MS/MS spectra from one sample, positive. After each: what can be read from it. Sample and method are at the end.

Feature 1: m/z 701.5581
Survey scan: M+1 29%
86.0967 | 9 C5H12N+
89.0599 | 6
133.0859 | 6
153.8817 | 3
184.0743 | 100 C12H10NO+
185.9369 | 4
227.1307 | 3
624.4632 | 3
701.5594 | 6 precursor
Annotation: [M+H]+ of SM 34:2;O2, C39H77N2O6P. (p = 0.93). Eluted at 336 s. CE 35.

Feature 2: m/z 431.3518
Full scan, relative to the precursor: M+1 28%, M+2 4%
69.0697 | 5 C5H9+
71.0853 | 7 C5H11+
81.0697 | 5 C6H9+
85.1009 | 7 C6H13+
90.9525 | 3
95.0853 | 5 C7H11+
97.1009 | 5 C7H13+
109.1009 | 3
111.1167 | 3
137.0594 | 11 C8H9O2+
139.0748 | 4
151.0750 | 27 C9H11O2+
159.0801 | 3
161.0593 | 4 C10H9O2+
165.0544 | 11 C9H9O3+
165.0907 | 9 C10H13O2+
167.0700 | 100 C9H11O3+
175.0751 | 4
177.0907 | 9 C11H13O2+
179.0698 | 7 C10H11O3+
181.0853 | 4
189.0904 | 10 C12H13O2+
193.0858 | 14 C11H13O3+
203.1062 | 6 C13H15O2+
207.1012 | 16 C12H15O3+
217.1220 | 6 C14H17O2+
221.1168 | 8 C13H17O3+
231.1382 | 3
235.1324 | 6 C14H19O3+
272.8915 | 3
347.2589 | 3
403.3215 | 3
403.3555 | 5 C27H47O2+
408.0511 | 3
413.3418 | 7
431.3518 | 86 precursor
Annotation: Composition C28H47O3+; not identified further. (p = 0.99). Eluted at 339 s. CE 35.

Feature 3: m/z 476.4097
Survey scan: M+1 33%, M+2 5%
71.0853 | 5 C5H11+
83.0853 | 2
89.0594 | 5
133.0855 | 3
137.0595 | 3
151.0750 | 12 C9H11O2+
165.0542 | 5 C9H9O3+
165.0909 | 5 C10H13O2+
167.0699 | 40 C9H11O3+
177.0906 | 3
179.0703 | 3
179.1066 | 2
181.0855 | 2
189.0907 | 3
193.0858 | 5 C11H13O3+
203.1065 | 3
207.1012 | 6 C12H15O3+
221.1166 | 3
413.3410 | 3
431.3516 | 100 C28H47O3+
Annotation: Level 4: C30H53NO3 | [M+H]+. Eluted at 340 s. CE 35.

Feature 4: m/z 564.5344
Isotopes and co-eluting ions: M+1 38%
81.0696 | 3 C6H9+
83.0852 | 5 C6H11+
89.0592 | 13
95.0852 | 4 C7H11+
103.0964 | 3
114.1273 | 21 C7H16N+
125.0662 | 3
133.0855 | 10
239.8954 | 3
268.2996 | 19 C18H38N+
282.2785 | 7 C18H36NO+
283.0407 | 3
292.3326 | 4
359.0276 | 3
364.3937 | 4 C25H50N+
388.9031 | 4
476.5453 | 3
546.5230 | 29 C36H68NO2+
564.5344 | 100 precursor
Annotation: Composition C36H70NO3+; not identified further. (p = 0.99). Eluted at 363 s. CE 35.

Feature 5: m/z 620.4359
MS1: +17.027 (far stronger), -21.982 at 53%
78.0302 | 13
89.0593 | 67 C4H9O2+
133.0855 | 31
177.1118 | 24 C8H17O4+
227.1994 | 20 C14H27O2+
233.1896 | 37 C16H25O+
250.9318 | 13
277.2154 | 46 C18H29O2+
483.6585 | 15
603.4099 | 61 C32H59O10+
620.4378 | 100 precursor
Annotation: Likely formula C32H58O10 ([M+NH4]+, ion C32H62NO10+). (p = 0.95). Eluted at 339 s. CE 35.
Candidates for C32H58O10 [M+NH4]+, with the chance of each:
- Igepal CA, CC(C)(C)CC(C)(C)c1ccc(OCCOCCOCCOCCOCCOCCOCCOCCOCCO)cc1: 0.36
- CCCCCCCCc1ccc(OCCOCCOCCOCCOCCOCCOCCOCCOCCO)cc1: 0.17
- CCCCCCCCc1ccccc1OCCOCCOCCOCCOCCOCCOCCOCCOCCO: 0.03
- something else: 0.44

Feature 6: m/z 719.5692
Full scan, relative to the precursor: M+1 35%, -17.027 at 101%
86.0968 | 9 C5H12N+
125.0004 | 7 C2H6O4P+
184.0744 | 100 C12H10NO+
719.5745 | 10 precursor
Annotation: Likely formula C39H79N2O7P ([M+H]+, ion C39H80N2O7P+). (p = 0.91). Eluted at 361 s. CE 35.

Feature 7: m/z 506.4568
74.0962 | 13 C4H12N+
89.0595 | 46
121.1013 | 8 C9H13+
122.8299 | 6
133.0855 | 33
152.1556 | 7
250.2523 | 10 C17H32N+
262.2525 | 100 C18H32N+
280.2637 | 8
476.4459 | 12 C31H58NO2+
488.4454 | 12 C32H58NO2+
506.4526 | 12 precursor
Annotation: Likely formula C32H59NO3 ([M+H]+, ion C32H60NO3+). (p = 0.94). Eluted at 338 s. CE 35.

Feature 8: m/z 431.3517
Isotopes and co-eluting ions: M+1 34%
69.0697 | 4
71.0853 | 10 C5H11+
81.0697 | 5 C6H9+
83.0853 | 4 C6H11+
85.1010 | 5 C6H13+
95.0853 | 6 C7H11+
97.1009 | 3
109.1009 | 3
111.1164 | 2
123.1166 | 2
137.0594 | 10 C8H9O2+
139.0750 | 4
147.0803 | 3
151.0751 | 30 C9H11O2+
161.0594 | 5 C10H9O2+
161.0955 | 3
165.0544 | 10 C9H9O3+
165.0907 | 12 C10H13O2+
167.0699 | 100 C9H11O3+
175.0750 | 6 C11H11O2+
177.0907 | 6 C11H13O2+
179.0699 | 5 C10H11O3+
179.1065 | 4
181.0855 | 6 C10H13O3+
189.0907 | 9 C12H13O2+
191.1062 | 3
193.0856 | 14 C11H13O3+
195.1014 | 3
203.1063 | 8 C13H15O2+
207.1011 | 16 C12H15O3+
217.1220 | 6 C14H17O2+
221.1168 | 7 C13H17O3+
235.1324 | 6 C14H19O3+
403.3568 | 5 C27H47O2+
413.3413 | 9 C28H45O2+
431.3513 | 89 precursor
Annotation: Composition C28H47O3+; not identified further. Class: Prenol lipids. (p = 0.99). Eluted at 336 s. CE 35.

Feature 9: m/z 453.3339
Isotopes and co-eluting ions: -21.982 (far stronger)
71.0853 | 8 C5H11+
89.0594 | 22
103.0387 | 9 C4H7O3+
133.0857 | 10
133.8513 | 5
187.0361 | 100 C9H8NaO3+
239.1486 | 16
240.1517 | 17
269.9993 | 7
276.2877 | 6
436.3703 | 6
453.3339 | 64 precursor
Annotation: Composition C28H46NaO3+; not identified further. This ion alone may not settle the call. (p = 0.95). Eluted at 331 s. CE 35.

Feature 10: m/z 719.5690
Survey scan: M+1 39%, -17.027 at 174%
86.0968 | 9 C5H12N+
125.0004 | 6
184.0744 | 100 C12H10NO+
719.5745 | 9 precursor
Annotation: Likely formula C39H79N2O7P ([M+H]+, ion C39H80N2O7P+). (p = 0.91). Eluted at 367 s. CE 35.

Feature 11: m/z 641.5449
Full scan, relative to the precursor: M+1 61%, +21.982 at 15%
77.9125 | 2
87.0438 | 3 C4H7O2+
89.0594 | 9
98.1227 | 2
115.0862 | 55 C5H11N2O+
116.0702 | 9 C5H10NO2+
133.0856 | 5
133.8706 | 2
146.9491 | 2
172.9922 | 2
181.1937 | 2
214.2708 | 2
217.2225 | 2
292.9272 | 2
347.3048 | 5 C22H39N2O+
352.7472 | 2
365.3166 | 20
366.3002 | 8 C22H40NO3+
383.3270 | 14 C22H43N2O3+
623.5333 | 3 C37H71N2O5+
641.5453 | 100 precursor
Annotation: Likely formula C37H72N2O6 ([M+H]+, ion C37H73N2O6+). Class: Carboxylic acids and derivatives. (p = 0.93). Eluted at 331 s. CE 35.
Candidates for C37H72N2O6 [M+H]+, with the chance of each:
- CC(C)CCCCCCCCCCCC(O)CC(=O)NC(CCCN)C(=O)OC(CCCCCCCCCC(C)C)CC(=O)O (in silico): 0.09
- CC(C)CCCCCCCCCCCC(CC(=O)NC(CCCN)C(=O)O)OC(=O)CC(O)CCCCCCCCCC(C)C (in silico): 0.09
- something else: 0.82

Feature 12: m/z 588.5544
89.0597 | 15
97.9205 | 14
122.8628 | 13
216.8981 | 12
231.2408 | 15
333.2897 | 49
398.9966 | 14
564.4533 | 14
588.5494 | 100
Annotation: Not annotated. Eluted at 363 s. CE 35.

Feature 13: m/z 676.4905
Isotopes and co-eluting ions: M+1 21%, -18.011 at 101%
81.0696 | 3
83.0853 | 4
85.0965 | 2
85.1009 | 3
93.0695 | 3
95.0852 | 7 C7H11+
97.1008 | 3
109.1009 | 3
111.1164 | 4
117.0907 | 3
123.1166 | 3
129.8291 | 2
130.1617 | 2
133.0851 | 3
135.1167 | 4 C10H15+
143.9770 | 3
150.0770 | 10
230.2532 | 2
244.2890 | 2
249.0609 | 3
268.2624 | 4
280.2654 | 2
282.2784 | 3
535.4712 | 100 C34H63O4+
565.3335 | 2
657.8010 | 2
Annotation: PE 31:1, C36H70NO8P, [M+H]+; phosphatidylethanolamine by its class-specific fragments. Eluted at 362 s. CE 35.

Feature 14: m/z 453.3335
71.0855 | 26 C5H11+
89.0594 | 65
103.0387 | 27 C4H7O3+
133.0856 | 52
187.0363 | 100 C9H8NaO3+
227.1898 | 19
229.8815 | 21
239.1485 | 68
240.1530 | 25
242.2194 | 32
436.3705 | 28
453.3335 | 82 precursor
Annotation: Composition C28H46NaO3+; not identified further. This ion alone may not settle the call. (p = 0.95). Eluted at 340 s. CE 35.

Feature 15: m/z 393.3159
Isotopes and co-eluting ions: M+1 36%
69.0437 | 6
69.0697 | 15 C5H9+
194.2470 | 7
257.3120 | 6
268.1814 | 21 C19H24O+•
269.1900 | 7 C19H25O+
393.3153 | 100 precursor
Annotation: Composition C28H41O+; not identified further. Class: Steroids and steroid derivatives. (p = 0.91). Eluted at 349 s. CE 35.
Candidates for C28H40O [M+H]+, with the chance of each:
- CC(C)C(C)C=CC(C)C1CC=C2C3=C(CCC21C)C1(C)CCC(=O)C=C1CC3 (in silico): 0.10
- something else: 0.90

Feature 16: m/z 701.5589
86.0967 | 8 C5H12N+
89.0601 | 5
108.8468 | 2
125.0004 | 7 C2H6O4P+
184.0742 | 100 C12H10NO+
294.2431 | 2
576.4261 | 2
701.5621 | 6 precursor
Annotation: SM 34:2;O2, C39H77N2O6P, [M+H]+; sphingomyelin by its class-specific fragments. Eluted at 332 s. CE 35.

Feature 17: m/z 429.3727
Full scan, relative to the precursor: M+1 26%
66.9869 | 5
71.0852 | 7 C5H11+
109.8703 | 5
149.0956 | 9 C10H13O+
155.0415 | 7
163.1114 | 12 C11H15O+
165.0906 | 100 C10H13O2+
177.0910 | 9 C11H13O2+
191.1062 | 12 C12H15O2+
205.1217 | 8 C13H17O2+
219.1371 | 8 C14H19O2+
235.2568 | 6
275.1982 | 7
429.3724 | 62 precursor
Annotation: Composition C29H49O2+; not identified further. Class: Prenol lipids. (p = 0.98). Eluted at 336 s. CE 35.
Candidates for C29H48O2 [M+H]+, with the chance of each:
- Cc1c(C)c2c(c(C)c1O)CCC(C)(C=CCC(C)CCCC(C)CCCC(C)C)O2: 0.26
- something else: 0.74

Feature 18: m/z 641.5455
89.0594 | 21
115.0863 | 74 C5H11N2O+
116.0703 | 10 C5H10NO2+
133.0856 | 11
177.1115 | 8
268.2617 | 8 C17H34NO+
280.1345 | 6
347.3046 | 10 C22H39N2O+
365.3168 | 22
366.3012 | 11
383.3277 | 21
387.7160 | 6
509.0407 | 7
624.5142 | 9
641.5448 | 100 precursor
Annotation: Likely formula C37H72N2O6 ([M+H]+, ion C37H73N2O6+). Class: Carboxylic acids and derivatives. (p = 0.92). Eluted at 337 s. CE 35.
Candidates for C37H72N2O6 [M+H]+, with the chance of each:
- CC(C)CCCCCCCCCCCC(O)CC(=O)NC(CCCN)C(=O)OC(CCCCCCCCCC(C)C)CC(=O)O (in silico): 0.09
- CC(C)CCCCCCCCCCCC(CC(=O)NC(CCCN)C(=O)O)OC(=O)CC(O)CCCCCCCCCC(C)C (in silico): 0.09
- something else: 0.82

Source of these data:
Species: Homo sapiens
Acquired on: Obitrap ID-X Tribrid
Decomposition stage: Skeletonised
Method: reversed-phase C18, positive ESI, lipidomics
Clinical group: deceased body donor
Material: tibial bone
Time: 219 days post-mortem
Project: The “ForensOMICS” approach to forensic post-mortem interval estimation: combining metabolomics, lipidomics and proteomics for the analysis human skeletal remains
